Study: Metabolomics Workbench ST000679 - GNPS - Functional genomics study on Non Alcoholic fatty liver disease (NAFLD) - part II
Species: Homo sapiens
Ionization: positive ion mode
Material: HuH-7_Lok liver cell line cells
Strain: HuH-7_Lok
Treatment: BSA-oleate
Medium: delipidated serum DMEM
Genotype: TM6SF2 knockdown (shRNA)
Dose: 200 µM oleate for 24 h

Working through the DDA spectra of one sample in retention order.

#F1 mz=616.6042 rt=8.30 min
236.236 2 (C16H30N+), 238.251 3, 250.252 30 (C17H32N+), 262.255 5, 264.270 3, 268.263 4 (C17H34NO+), 581.544 14, 586.594 2 (C40H76NO+ (CH2O lost)), 598.590 9 (C41H76NO+ (H2O lost)), 616.602 100 (C41H78NO2+ (precursor))
ID: Ion C41H78NO2+, likely [M+H-H2O]+ of C41H79NO3; structure open. Likely class: Sphingolipids. Confidence 0.97.

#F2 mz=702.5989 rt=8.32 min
311.274 6 (C23H35+), 325.279 4, 329.283 5 (C23H37O+), 339.288 21 (C21H39O3+), 379.325 5, 403.320 5 (C26H43O3+), 620.531 5, 667.564 59 (C44H75O4+ (H2O + NH3 lost)), 685.579 49 (C44H77O5+ (NH3 lost)), 702.598 100 (C44H80NO5+ (precursor))
ID: Fragments are those of a diacylglycerol. Mass fits DG 18:1_23:4, C44H76O5, as [M+NH4]+. Chain lengths come from the fragments; sn-positions and double-bond positions are open.

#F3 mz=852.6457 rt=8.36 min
184.070 7, 423.383 6 (C27H51O3+), 668.625 4, 669.633 37, 711.623 100, 792.627 7 (C47H87NO6P+ (C2H4O2 lost)), 793.622 66, 849.961 3
ID: Composition C49H91NO8P+; not identified further. Likely class: Glycerophospholipids. Confidence 0.98.

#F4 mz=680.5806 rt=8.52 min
381.301 69 (C23H41O4+), 409.333 32 (C25H45O4+), 495.267 12, 551.329 15, 575.504 25 (C37H67O4+ (C4H11NO2 lost)), 603.536 23 (C39H71O4+ (C2H7NO2 lost)), 607.392 19, 645.571 10 (C41H75NO4+•), 663.455 63, 680.587 100 (C41H78NO6+ (precursor))
ID: Ion C41H78NO6+, likely [M+NH4]+ of C41H74O6; structure open. Likely class: Glycerolipids. Confidence 0.92.

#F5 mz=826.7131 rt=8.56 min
264.267 9 (C18H34N+), 278.283 11 (C19H36N+), 628.639 14 (C43H82NO+ (C6H14O7 lost)), 646.649 47 (C43H84NO2+ (C6H12O6 lost)), 664.659 7 (C43H86NO3+ (C6H10O5 lost)), 808.703 100 (C49H94NO7+ (H2O lost)), 826.709 54 (C49H96NO8+ (precursor))
ID: Ion C49H96NO8+, likely [M+H]+ of C49H95NO8; structure open. Likely class: Sphingolipids. Confidence 0.99.

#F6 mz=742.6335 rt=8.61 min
365.310 8, 367.321 5 (C23H43O3+), 391.327 5, 419.349 8 (C27H47O3+), 421.363 4, 601.522 12 (C39H69O4+ (C8H15NO lost)), 660.560 5 (C41H74NO5+ (C6H10 lost)), 707.599 30 (C47H79O4+ (H2O + NH3 lost)), 725.606 47 (C47H81O5+ (NH3 lost)), 742.631 100 (C47H84NO5+ (precursor))
ID: Ion formula probably C47H84NO5+.

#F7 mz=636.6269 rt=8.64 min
250.251 4, 264.268 31 (C18H34N+), 278.284 10 (C19H36N+), 282.279 5 (C18H36NO+), 600.608 11 (C41H78NO+ (2 H2O lost)), 618.619 100 (C41H80NO2+ (H2O lost)), 636.628 29 (C41H82NO3+ (precursor))
ID: ceramide; Cer 41:1;O2; C41H81NO3; [M+H]+.

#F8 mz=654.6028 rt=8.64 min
313.273 4 (C19H37O3+), 327.289 8 (C20H39O3+), 339.289 24 (C21H39O3+), 341.305 5 (C21H41O3+), 353.303 5 (C22H41O3+), 355.320 25 (C22H43O3+), 367.319 8 (C23H43O3+), 619.565 100 (C40H75O4+ (H2O + NH3 lost)), 637.574 8 (C40H77O5+ (NH3 lost)), 654.607 49 (C40H80NO5+ (precursor))
ID: Level 3: DG 37:1 | C40H76O5 | [M+NH4]+. Only the total of carbons and double bonds is known.

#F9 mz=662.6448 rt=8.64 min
264.268 10 (C18H34N+), 266.283 3, 278.284 33 (C19H36N+), 296.294 6 (C19H38NO+), 614.623 3, 626.624 13 (C43H80NO+ (2 H2O lost)), 644.633 100 (C43H82NO2+ (H2O lost)), 662.642 30 (C43H84NO3+ (precursor))
ID: Composition C43H84NO3+; not identified further. Likely class: Sphingolipids. Confidence 1.00.

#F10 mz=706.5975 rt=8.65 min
59.062 4, 355.286 6 (C21H39O4+), 381.299 10 (C23H41O4+), 407.314 14 (C25H43O4+), 409.330 32 (C25H45O4+), 435.347 4 (C27H47O4+), 601.516 20 (C39H69O4+ (C4H11NO2 lost)), 629.547 5 (C41H73O4+ (C2H7NO2 lost)), 689.565 3, 706.599 100 (C43H80NO6+ (precursor))
ID: Ion formula probably C43H80NO6+.

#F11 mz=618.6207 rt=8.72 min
236.236 1 (C16H30N+), 238.252 3 (C16H32N+), 250.252 31 (C17H32N+), 252.268 2 (C17H34N+), 264.268 12 (C18H34N+), 268.262 5 (C17H34NO+), 282.278 2 (C18H36NO+), 588.607 2 (C40H78NO+ (CH2O lost)), 600.604 13 (C41H78NO+ (H2O lost)), 618.616 100 (C41H80NO2+ (precursor))
ID: Cer 41:1;O2, C41H81NO3, [M+H-H2O]+; ceramide by its class-specific fragments.

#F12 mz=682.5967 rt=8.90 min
381.299 14 (C23H41O4+), 383.314 28 (C23H43O4+), 409.332 24 (C25H45O4+), 411.350 7, 577.515 37, 605.548 5 (C39H73O4+ (C2H7NO2 lost)), 647.596 3, 664.664 5, 665.458 16, 682.598 100 (C41H80NO6+ (precursor))
ID: Level 3: TG 38:1 | C41H76O6 | [M+NH4]+.

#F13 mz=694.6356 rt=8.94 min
311.258 11 (C19H35O3+), 313.273 4 (C19H37O3+), 339.289 24 (C21H39O3+), 367.320 4 (C23H43O3+), 395.352 27 (C25H47O3+), 421.366 5 (C27H49O3+), 423.383 14 (C27H51O3+), 659.597 100 (C43H79O4+ (H2O + NH3 lost)), 677.609 10 (C43H81O5+ (NH3 lost)), 694.634 27 (C43H84NO5+ (precursor))
ID: DG 40:2, C43H80O5, [M+NH4]+; diacylglycerol by its class-specific fragments.

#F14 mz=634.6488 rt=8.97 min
264.268 1 (C18H34N+), 265.272 2, 266.283 13 (C18H36N+), 268.299 8 (C18H38N+), 284.293 2 (C18H38NO+), 286.312 1, 368.388 6 (C24H50NO+), 616.638 31 (C42H82NO+ (H2O lost)), 632.625 1, 634.647 100 (C42H84NO2+ (precursor))
ID: Composition C42H84NO2+; not identified further. Confidence 1.00.

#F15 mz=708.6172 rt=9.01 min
327.289 4 (C20H39O3+), 385.344 6, 409.330 17 (C25H45O4+), 421.366 6 (C27H49O3+), 437.358 4, 439.375 7, 449.394 4, 603.536 9 (C39H71O4+ (C4H11NO2 lost)), 673.611 17, 708.619 100 (C43H82NO6+ (precursor))
ID: Lipid: TG 40:2 (C43H78O6, [M+NH4]+).

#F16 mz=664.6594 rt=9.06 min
264.268 9 (C18H34N+), 266.283 3, 278.284 32 (C19H36N+), 292.299 3, 296.294 5 (C19H38NO+), 628.640 13 (C43H82NO+ (2 H2O lost)), 646.650 100 (C43H84NO2+ (H2O lost)), 664.660 27 (C43H86NO3+ (precursor))
ID: Composition C43H86NO3+; not identified further. Likely class: Sphingolipids. Confidence 1.00.

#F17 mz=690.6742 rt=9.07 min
278.284 12 (C19H36N+), 292.300 10 (C20H38N+), 305.233 3, 306.314 7 (C21H40N+), 369.351 15 (C27H45+), 575.504 6, 654.658 10 (C45H84NO+ (2 H2O lost)), 672.663 100 (C45H86NO2+ (H2O lost)), 690.673 26 (C45H88NO3+ (precursor))
ID: Ion C45H88NO3+, likely [M+H]+ of C45H87NO3; structure open. Likely class: Sphingolipids. Confidence 0.98.

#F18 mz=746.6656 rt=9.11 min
313.272 6 (C19H37O3+), 337.274 4 (C21H37O3+), 339.289 17 (C21H39O3+), 447.381 19 (C29H51O3+), 449.400 8 (C29H53O3+), 473.400 5 (C31H53O3+), 605.550 8 (C39H73O4+ (C8H15NO lost)), 711.625 92 (C47H83O4+ (H2O + NH3 lost)), 729.639 55 (C47H85O5+ (NH3 lost)), 746.665 100 (C47H88NO5+ (precursor))
ID: DG 44:4, C47H84O5, [M+NH4]+; diacylglycerol by its class-specific fragments.

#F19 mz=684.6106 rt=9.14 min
383.316 7 (C23H43O4+), 411.345 26 (C25H47O4+), 439.378 17 (C27H51O4+), 467.410 22 (C29H55O4+), 495.439 7 (C31H59O4+ (C10H23NO2 lost)), 523.468 14, 551.498 9, 551.532 2, 649.604 8, 684.610 100 (C41H82NO6+ (precursor))
ID: Composition C41H82NO6+; not identified further. Likely class: Glycerolipids. Confidence 1.00.

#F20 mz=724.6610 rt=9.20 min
135.116 7 (C10H15+), 149.132 6 (C11H17+), 189.163 6 (C14H21+), 203.179 7 (C15H23+), 217.194 6 (C16H25+), 407.367 31 (C30H47+), 425.377 34 (C30H49O+), 689.621 11 (C48H81O2+ (H2O + NH3 lost)), 707.633 40 (C48H83O3+ (NH3 lost)), 724.659 100 (C48H86NO3+ (precursor))
ID: Ion C48H86NO3+, likely [M+NH4]+ of C48H82O3; structure open. Confidence 0.82.

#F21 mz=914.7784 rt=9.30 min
575.503 4 (C37H67O4+), 591.495 8 (C37H67O5+), 597.484 6, 601.514 9, 603.532 16 (C39H71O4+), 615.496 8 (C39H67O5+), 627.532 4 (C41H71O4+), 879.743 55 (C57H99O6+ (H2O + NH3 lost)), 897.754 4 (C57H101O7+ (NH3 lost)), 914.776 100 (C57H104NO7+ (precursor))
ID: Ion formula probably C57H104NO7+.

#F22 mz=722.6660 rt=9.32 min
311.258 11 (C19H35O3+), 339.290 24 (C21H39O3+), 423.384 29 (C27H51O3+), 451.415 17 (C29H55O3+), 687.627 100 (C45H83O4+ (H2O + NH3 lost)), 705.638 9 (C45H85O5+ (NH3 lost)), 722.665 26 (C45H88NO5+ (precursor))
ID: diacylglycerol; DG 42:2; C45H84O5; [M+NH4]+. Only the total of carbons and double bonds is known.

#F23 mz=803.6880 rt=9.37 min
59.062 5, 413.265 67 (C21H37N2O6+), 743.588 7, 803.686 100 (C49H91N2O6+ (precursor))
ID: Composition C49H91N2O6+; not identified further. Another ion of the same compound would help confirm this. Confidence 0.95.

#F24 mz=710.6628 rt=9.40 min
299.258 9 (C18H35O3+), 313.273 21 (C19H37O3+), 327.289 6 (C20H39O3+), 339.289 4, 411.381 7 (C26H51O3+), 423.381 7 (C27H51O3+), 437.398 24 (C28H53O3+), 451.414 12 (C29H55O3+), 675.626 100 (C44H83O4+ (H2O + NH3 lost)), 710.663 63 (C44H88NO5+ (precursor))
ID: Fragments are those of a diacylglycerol. Mass fits DG 41:1, C44H84O5, as [M+NH4]+.

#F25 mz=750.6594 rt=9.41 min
451.379 23 (C28H51O4+), 479.409 26 (C30H55O4+), 493.424 6 (C31H57O4+), 507.439 13 (C32H59O4+), 522.522 10 (C34H68NO2+), 535.473 7 (C34H63O4+), 575.504 6 (C37H67O4+ (C9H21NO2 lost)), 603.537 7 (C39H71O4+ (C7H17NO2 lost)), 715.648 8 (C46H85NO4+•), 750.661 100 (C46H88NO6+ (precursor))
ID: Composition C46H88NO6+; not identified further. Likely class: Glycerolipids. Confidence 0.99.

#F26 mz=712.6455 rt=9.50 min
411.347 5 (C25H47O4+), 439.377 42 (C27H51O4+), 467.409 24 (C29H55O4+), 495.442 19 (C31H59O4+), 523.470 17 (C33H63O4+ (C10H23NO2 lost)), 551.506 17 (C35H67O4+ (C8H19NO2 lost)), 579.531 1, 677.634 9, 712.645 100 (C43H86NO6+ (precursor))
ID: Composition C43H86NO6+; not identified further. Likely class: Glycerolipids. Confidence 1.00.

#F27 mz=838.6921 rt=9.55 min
493.425 24 (C31H57O4+), 523.471 18 (C33H63O4+), 534.487 17 (C34H64NO3+), 551.500 48 (C35H67O4+), 565.482 100 (C35H65O5+), 579.530 13, 593.514 10 (C37H69O5+), 761.508 11, 821.678 13, 821.725 9
ID: Ion C53H92NO6+, likely [M+NH4]+ of C53H88O6; structure open. Likely class: Glycerolipids. Confidence 0.97.

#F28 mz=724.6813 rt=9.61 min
313.274 14 (C19H37O3+), 339.290 28 (C21H39O3+), 425.399 35 (C27H53O3+), 451.415 17 (C29H55O3+), 689.644 100 (C45H85O4+ (H2O + NH3 lost)), 707.653 9 (C45H87O5+ (NH3 lost)), 724.680 40 (C45H90NO5+ (precursor))
ID: Level 3: DG 42:1 | C45H86O5 | [M+NH4]+.

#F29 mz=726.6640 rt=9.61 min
426.402 10, 427.405 9, 453.392 28 (C28H53O4+), 467.408 13 (C29H55O4+), 481.423 24 (C30H57O4+), 495.439 8 (C31H59O4+), 509.455 16 (C32H61O4+), 523.470 11 (C33H63O4+), 691.650 57, 726.669 100
ID: The ion is best explained as C44H88NO6+.

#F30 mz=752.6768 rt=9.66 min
453.395 22 (C28H53O4+), 479.409 26 (C30H55O4+), 481.425 35 (C30H57O4+), 493.425 19 (C31H57O4+), 507.441 25 (C32H59O4+), 521.455 15 (C33H61O4+), 535.471 22 (C34H63O4+), 549.486 20 (C35H65O4+), 717.665 19 (C46H87NO4+•), 752.676 100 (C46H90NO6+ (precursor))
ID: Composition C46H90NO6+; not identified further. Likely class: Glycerolipids. Confidence 1.00.
